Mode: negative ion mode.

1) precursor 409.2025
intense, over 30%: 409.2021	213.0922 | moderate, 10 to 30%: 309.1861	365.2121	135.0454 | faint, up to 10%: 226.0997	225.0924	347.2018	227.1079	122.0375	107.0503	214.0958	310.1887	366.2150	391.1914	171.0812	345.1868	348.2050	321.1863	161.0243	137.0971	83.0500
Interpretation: Composition C25H29O5-; not identified further. Energy setting: 27.5.
Annotated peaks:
- 107.0503 = C7H7O-
- 122.0375 = C7H6O2-•
- 135.0454 = C8H7O2-
- 171.0812 = C12H11O-
- 213.0922 = C14H13O2-
- 225.0924 = C15H13O2-
- 226.0997 = C15H14O2-•
- 227.1079 = C15H15O2-
- 309.1861 = C21H25O2-
- 347.2018 = C24H27O2-
- 365.2121 = C24H29O3-
- 391.1914 = C25H27O4-
- 409.2021 = C25H29O5- (precursor)

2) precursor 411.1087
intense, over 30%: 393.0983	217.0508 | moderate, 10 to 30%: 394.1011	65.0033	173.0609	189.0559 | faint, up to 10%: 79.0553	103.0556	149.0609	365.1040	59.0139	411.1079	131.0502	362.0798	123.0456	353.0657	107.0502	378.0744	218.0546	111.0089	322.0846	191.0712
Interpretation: Composition C22H19O8-; not identified further. Energy setting: 27.5.
Annotated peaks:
- 59.0139 = C2H3O2-
- 65.0033 = C4HO-
- 79.0553 = C6H7-
- 103.0556 = C8H7-
- 131.0502 = C9H7O-
- 149.0609 = C9H9O2-
- 173.0609 = C11H9O2-
- 189.0559 = C11H9O3-
- 217.0508 = C12H9O4-
- 365.1040 = C21H17O6-
- 393.0983 = C22H17O7-
- 411.1079 = C22H19O8- (precursor)

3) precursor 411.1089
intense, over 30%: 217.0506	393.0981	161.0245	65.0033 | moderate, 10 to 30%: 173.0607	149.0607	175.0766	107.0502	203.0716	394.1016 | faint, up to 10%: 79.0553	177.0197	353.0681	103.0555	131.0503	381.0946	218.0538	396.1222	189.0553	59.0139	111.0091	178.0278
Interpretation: Composition C22H19O8-; not identified further. Energy setting: 27.5.
Annotated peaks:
- 59.0139 = C2H3O2-
- 65.0033 = C4HO-
- 79.0553 = C6H7-
- 103.0555 = C8H7-
- 107.0502 = C7H7O-
- 111.0091 = C5H3O3-
- 131.0503 = C9H7O-
- 149.0607 = C9H9O2-
- 161.0245 = C9H5O3-
- 173.0607 = C11H9O2-
- 175.0766 = C11H11O2-
- 177.0197 = C9H5O4-
- 189.0553 = C11H9O3-
- 203.0716 = C12H11O3-
- 217.0506 = C12H9O4-
- 353.0681 = C19H13O7-
- 393.0981 = C22H17O7-

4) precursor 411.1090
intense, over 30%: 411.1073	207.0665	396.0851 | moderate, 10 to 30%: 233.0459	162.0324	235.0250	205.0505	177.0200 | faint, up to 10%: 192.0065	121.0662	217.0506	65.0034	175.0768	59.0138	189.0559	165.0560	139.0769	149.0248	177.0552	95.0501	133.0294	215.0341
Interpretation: Composition C22H19O8-; not identified further. Energy setting: 27.5.
Annotated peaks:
- 59.0138 = C2H3O2-
- 65.0034 = C4HO-
- 95.0501 = C6H7O-
- 121.0662 = C8H9O-
- 133.0294 = C8H5O2-
- 139.0769 = C8H11O2-
- 149.0248 = C8H5O3-
- 162.0324 = C9H6O3-•
- 165.0560 = C9H9O3-
- 175.0768 = C11H11O2-
- 177.0200 = C9H5O4-
- 177.0552 = C10H9O3-
- 189.0559 = C11H9O3-
- 205.0505 = C11H9O4-
- 207.0665 = C11H11O4-
- 217.0506 = C12H9O4-
- 233.0459 = C12H9O5-
- 235.0250 = C11H7O6-
- 396.0851 = C21H16O8-•
- 411.1073 = C22H19O8- (precursor)

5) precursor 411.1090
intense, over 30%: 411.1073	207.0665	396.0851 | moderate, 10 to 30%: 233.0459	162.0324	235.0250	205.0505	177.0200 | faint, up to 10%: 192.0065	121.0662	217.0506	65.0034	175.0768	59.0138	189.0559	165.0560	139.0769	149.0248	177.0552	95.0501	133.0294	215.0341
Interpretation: Composition C22H19O8-; not identified further. Energy setting: 27.5.
Annotated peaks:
- 59.0138 = C2H3O2-
- 65.0034 = C4HO-
- 95.0501 = C6H7O-
- 121.0662 = C8H9O-
- 133.0294 = C8H5O2-
- 139.0769 = C8H11O2-
- 149.0248 = C8H5O3-
- 162.0324 = C9H6O3-•
- 165.0560 = C9H9O3-
- 175.0768 = C11H11O2-
- 177.0200 = C9H5O4-
- 177.0552 = C10H9O3-
- 189.0559 = C11H9O3-
- 205.0505 = C11H9O4-
- 207.0665 = C11H11O4-
- 217.0506 = C12H9O4-
- 233.0459 = C12H9O5-
- 235.0250 = C11H7O6-
- 396.0851 = C21H16O8-•
- 411.1073 = C22H19O8- (precursor)

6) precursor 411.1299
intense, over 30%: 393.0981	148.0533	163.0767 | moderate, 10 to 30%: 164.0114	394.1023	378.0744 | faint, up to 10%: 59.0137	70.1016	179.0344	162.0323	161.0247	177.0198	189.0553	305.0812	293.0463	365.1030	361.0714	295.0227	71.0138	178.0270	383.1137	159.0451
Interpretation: No confident match or formula. Energy setting: 27.5.

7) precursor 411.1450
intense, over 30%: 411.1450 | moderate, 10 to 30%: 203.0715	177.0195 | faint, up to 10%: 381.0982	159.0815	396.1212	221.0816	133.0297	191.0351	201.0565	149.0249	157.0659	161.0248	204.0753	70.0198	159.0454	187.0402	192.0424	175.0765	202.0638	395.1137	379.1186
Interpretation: C23H23O7-; most likely C23H24O7 as [M-H]-. No structure assigned. Energy setting: 27.5.
Annotated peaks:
- 133.0297 = C8H5O2-
- 149.0249 = C8H5O3-
- 157.0659 = C11H9O-
- 159.0454 = C10H7O2-
- 159.0815 = C11H11O-
- 161.0248 = C9H5O3-
- 175.0765 = C11H11O2-
- 177.0195 = C9H5O4-
- 187.0402 = C11H7O3-
- 191.0351 = C10H7O4-
- 201.0565 = C12H9O3-
- 203.0715 = C12H11O3-
- 221.0816 = C12H13O4-
- 379.1186 = C22H19O6-
- 381.0982 = C21H17O7-
- 395.1137 = C22H19O7-
- 396.1212 = C22H20O7-•
- 411.1450 = C23H23O7- (precursor)
Ranked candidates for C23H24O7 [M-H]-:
- COc1cc2c(cc1OC)C1C(=O)c3ccc(O)c(CC=C(C)C)c3OC1C(O)O2 (in silico) (12%)
- not listed (88%)

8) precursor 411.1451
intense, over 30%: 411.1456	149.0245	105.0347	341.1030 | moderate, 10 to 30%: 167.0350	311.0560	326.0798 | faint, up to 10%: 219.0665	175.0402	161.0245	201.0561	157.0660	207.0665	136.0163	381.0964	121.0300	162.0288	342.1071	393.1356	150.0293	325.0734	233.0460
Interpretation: C23H23O7-; most likely C23H24O7 as [M-H]-. No structure assigned. Energy setting: 27.5.
Annotated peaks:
- 105.0347 = C7H5O-
- 121.0300 = C7H5O2-
- 149.0245 = C8H5O3-
- 157.0660 = C11H9O-
- 161.0245 = C9H5O3-
- 167.0350 = C8H7O4-
- 175.0402 = C10H7O3-
- 201.0561 = C12H9O3-
- 207.0665 = C11H11O4-
- 219.0665 = C12H11O4-
- 311.0560 = C17H11O6-
- 326.0798 = C18H14O6-•
- 341.1030 = C19H17O6-
- 393.1356 = C23H21O6-
- 411.1456 = C23H23O7- (precursor)
Ranked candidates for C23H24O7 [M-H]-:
- C=C(C)C(O)Cc1c(O)ccc2c1OC1COc3cc(OC)c(OC)cc3C1C2=O (in silico) (19%)
- COc1cc2c(cc1OC)C1C(=O)c3ccc4c(c3OC1CO2)CC(O)C(C)(C)O4 (7%)
- not listed (74%)

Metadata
Organism listed for the study: Amorpha fruticosa
Acquired on: Q Exactive
Data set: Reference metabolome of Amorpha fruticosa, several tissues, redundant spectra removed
